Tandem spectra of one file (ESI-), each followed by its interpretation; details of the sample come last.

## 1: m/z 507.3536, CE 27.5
> [55.0188, 3] = C3H3O-
> [57.0345, 3] = C3H5O-
> [58.0059, 1]
> [59.0138, 13] = C2H3O2-
> [61.9883, 1]
> [71.0139, 28] = C3H3O2-
> [72.9932, 1] = C2HO3-
> [73.0295, 11] = C3H5O2-
> [83.0139, 6] = C4H3O2-
> [85.0296, 17] = C4H5O2-
> [86.0011, 1]
> [87.0088, 1] = C3H3O3-
> [89.0245, 2] = C3H5O3-
> [95.0139, 3] = C5H3O2-
> [97.0295, 1]
> [99.0090, 5] = C4H3O3-
> [101.0246, 22] = C4H5O3-
> [111.0090, 4] = C5H3O3-
> [113.0247, 10] = C5H5O3-
> [125.0249, 1]
> [129.0198, 1]
> [143.0352, 1]
> [159.0300, 3] = C6H7O5-
> [161.0458, 7] = C6H9O5-
> [299.2592, 2] = C18H35O3-
> [345.3010, 7] = C20H41O4-
> [346.3061, 1]
> [507.3535, 100] = C26H51O9- precursor
-> The ion is C26H51O9-. Estimated probability 0.99.

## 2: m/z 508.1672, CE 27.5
> [59.0137, 1]
> [61.9883, 100]
> [72.9932, 4]
> [75.0088, 4]
> [239.1289, 8] = C13H19O4-
> [283.1187, 21] = C14H19O6-
> [284.1217, 2]
-> Formula only (level 4): ion C20H30NO14-; adduct uncertain.

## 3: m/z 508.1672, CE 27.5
> [57.0344, 4]
> [59.0138, 35] = C2H3O2-
> [61.9883, 40]
> [71.0139, 17] = C3H3O2-
> [72.9932, 25] = C2HO3-
> [75.0088, 38] = C2H3O3-
> [83.0503, 9] = C5H7O-
> [85.0297, 4] = C4H5O2-
> [89.0246, 12] = C3H5O3-
> [101.0247, 8] = C4H5O3-
> [107.0502, 7] = C7H7O-
> [113.0246, 5] = C5H5O3-
> [133.0664, 5] = C9H9O-
> [152.0356, 6] = C7H6NO3-
> [161.0976, 8] = C11H13O-
> [175.1131, 3]
> [189.0925, 5] = C12H13O2-
> [221.1180, 7] = C13H17O3-
> [239.1290, 47] = C13H19O4-
> [240.1324, 5]
> [265.1079, 32] = C14H17O5-
> [283.1187, 82] = C14H19O6-
> [284.1230, 6]
> [346.1117, 4]
> [445.1715, 100]
> [446.1749, 14]
> [478.1784, 4]
> [490.1795, 7]
-> Precursor ion composition C20H30NO14-; no structure assigned.

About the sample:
Source given for the study: Hypericum longistylum
Acquired on: Q Exactive
Project: Reference metabolome of Hypericum longistylum, several tissues, redundant spectra removed
